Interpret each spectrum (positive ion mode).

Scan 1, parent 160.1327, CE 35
55.0539|86 C4H7+,
58.0648|5 C3H8N+,
59.0488|22 C3H7O+,
60.0804|58 C3H10N+,
83.0487|10 C5H7O+ loss of C3H11NO,
101.0592|62 C5H9O2+ loss of C3H9N,
160.1326|100 C8H18NO2+ precursor
Call: Ion formula C8H18NO2+; adduct and structure open. May be an in-source fragment. Elutes at 316 s.

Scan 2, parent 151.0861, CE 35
76.0753|23,
89.0593|12,
107.0487|100 C7H7O+ loss of CH4N2,
134.0594|39 C8H8NO+ loss of NH3,
151.0860|71 C8H11N2O+ precursor
Call: Likely formula C8H10N2O ([M+H]+, ion C8H11N2O+). Elutes at 317 s.
Chance of each structure for C8H10N2O [M+H]+: 2-(4-hydroxyphenyl)ethanimidamide, N=C(N)Cc1ccc(O)cc1, p=37%; not listed, p=63%

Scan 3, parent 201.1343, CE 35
66.0798|5,
70.0648|14 C4H8N+,
86.0596|100 C4H8NO+,
87.0436|8 C4H7O2+,
90.9381|5,
111.0547|9 C5H7N2O+ loss of C3H10N2O,
128.0813|70 C5H10N3O+ loss of C3H7NO,
134.8604|5,
146.0916|10 C5H12N3O2+ loss of C3H5N
Call: Ion formula C8H17N4O2+; adduct and structure open. Elutes at 324 s.

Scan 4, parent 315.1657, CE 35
70.0646|15 C4H8N+,
72.0804|100 C4H10N+,
73.9982|15,
88.0753|14 C4H10NO+,
101.8915|15,
114.0542|35 C5H8NO2+,
142.0493|24 C6H8NO3+,
154.0484|14 C7H8NO3+,
199.0702|20 C8H11N2O4+,
232.8409|15,
270.1433|39 C12H20N3O4+ loss of CH3NO
Call: Ion formula C13H23N4O5+; adduct and structure open. Elutes at 324 s.

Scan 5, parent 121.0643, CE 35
51.0227|7 C4H3+ loss of C4H6O,
53.0383|7 C4H5+ loss of C4H4O,
77.0380|7 C6H5+ loss of C2H4O,
91.0538|38 C7H7+ loss of CH2O,
93.0695|22 C7H9+ loss of CO,
95.0487|100 C6H7O+ loss of C2H2,
103.0537|41 C8H7+ loss of H2O,
105.0442|13,
109.8547|5,
121.0642|56 C8H9O+ precursor
Call: Ion formula C8H9O+; adduct and structure open. Elutes at 325 s.

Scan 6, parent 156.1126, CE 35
51.9722|7,
58.0649|18 C3H8N+ loss of C4H6N2O,
65.0106|7,
70.0648|74 C4H8N+ loss of C3H6N2O,
77.0053|7,
95.0599|12 C5H7N2+ loss of C2H7NO,
111.0913|11 C6H11N2+ loss of CH3NO,
138.1020|65 C7H12N3+ loss of H2O,
156.1125|100 C7H14N3O+ precursor
Call: Likely formula C7H13N3O ([M+H]+, ion C7H14N3O+). Elutes at 328 s.

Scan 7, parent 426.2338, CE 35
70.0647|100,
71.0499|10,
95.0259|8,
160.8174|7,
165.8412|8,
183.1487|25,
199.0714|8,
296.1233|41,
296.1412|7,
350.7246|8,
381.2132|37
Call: Not annotated. Elutes at 329 s.

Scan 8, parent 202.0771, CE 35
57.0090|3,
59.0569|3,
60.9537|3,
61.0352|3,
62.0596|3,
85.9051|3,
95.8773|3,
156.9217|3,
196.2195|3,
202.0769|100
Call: No annotation. Elutes at 339 s.

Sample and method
Source: Homo sapiens
Acquired on: Obitrap ID-X Tribrid
Decomposition stage: Skeletonised
Method: HILIC, positive ESI, metabolomics
Material: tibial bone
Clinical group: deceased body donor
Time: 834 days post-mortem
Data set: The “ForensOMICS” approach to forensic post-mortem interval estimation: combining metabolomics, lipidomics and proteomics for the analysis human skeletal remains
